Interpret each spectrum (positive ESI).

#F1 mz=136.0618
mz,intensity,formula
136.0618,100,precursor
119.0356,19,C5H3N4+ loss of NH3
94.0401,7,C4H4N3+ loss of CH2N2
95.0614,6,
125.9800,6,
Best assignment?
The ion is C5H6N5+. Likely class: Imidazopyrimidines. Eluted at 6.2 min. CE 53.

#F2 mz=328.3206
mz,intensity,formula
328.3209,100,precursor
72.0809,80,C4H10N+
283.2635,20,C18H35O2+ loss of C2H7N
70.0651,16,C4H8N+
90.0916,15,C4H12NO+
286.2681,8,
57.0701,7,C4H9+
290.3374,7,
56.0497,7,C3H6N+
252.7261,6,
57.0576,5,
55.9246,5,
63.9362,5,
What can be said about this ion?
Likely formula C20H41NO2 ([M+H]+, ion C20H42NO2+). Likely class: Fatty Acyls. Eluted at 6.2 min. CE 53.
Possible structures for C20H41NO2 [M+H]+ (probability): 16% 2-(dimethylamino)ethyl hexadecanoate, CCCCCCCCCCCCCCCC(=O)OCCN(C)C; 9% 1-(dimethylamino)ethyl hexadecanoate, CCCCCCCCCCCCCCCC(=O)OC(C)N(C)C; 75% none of these

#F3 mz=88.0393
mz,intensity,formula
71.0129,100,C3H3O2+ loss of NH3
88.0394,32,precursor
70.0654,22,
79.8883,4,
Identity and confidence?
The ion is C3H6NO2+. Eluted at 6.1 min. CE 53.

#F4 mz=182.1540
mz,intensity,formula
58.0655,100,C3H8N+ loss of C8H12O
182.1551,17,precursor
141.1141,15,
81.0702,13,C6H9+ loss of C5H11NO
152.1076,10,C9H14NO+ loss of C2H6
59.0496,8,C3H7O+ loss of C8H13N
83.0494,8,C5H7O+ loss of C6H13N
124.1127,7,C8H14N+ loss of C3H6O
79.0546,7,C6H7+ loss of C5H13NO
110.0966,7,C7H12N+ loss of C4H8O
109.0654,6,C7H9O+ loss of C4H11N
174.8792,5,
95.0490,5,C6H7O+ loss of C5H13N
94.0652,5,C6H8N+ loss of C5H12O
Which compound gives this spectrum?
The ion is C11H20NO+. Eluted at 6.2 min. CE 53.

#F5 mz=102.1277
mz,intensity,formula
58.0655,100,C3H8N+ loss of C3H8
60.0811,17,C3H10N+ loss of C3H6
87.0443,5,
What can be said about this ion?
Likely formula C6H15N ([M+H]+, ion C6H16N+). Likely class: Organonitrogen compounds. Eluted at 6.2 min. CE 53.
Possible structures for C6H15N [M+H]+ (probability): 32% 1,3-Dimethylbutylamine, CC(C)CC(C)N; 8% 4-methylpentan-1-amine, CC(C)CCCN; 6% Dipropylamine, CCCNCCC; 54% none of these

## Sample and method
Acquired on: Thermo Q Exactive Orbitrap
Study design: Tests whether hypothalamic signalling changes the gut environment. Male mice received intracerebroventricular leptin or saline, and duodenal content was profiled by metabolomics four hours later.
Run type: blank
Project: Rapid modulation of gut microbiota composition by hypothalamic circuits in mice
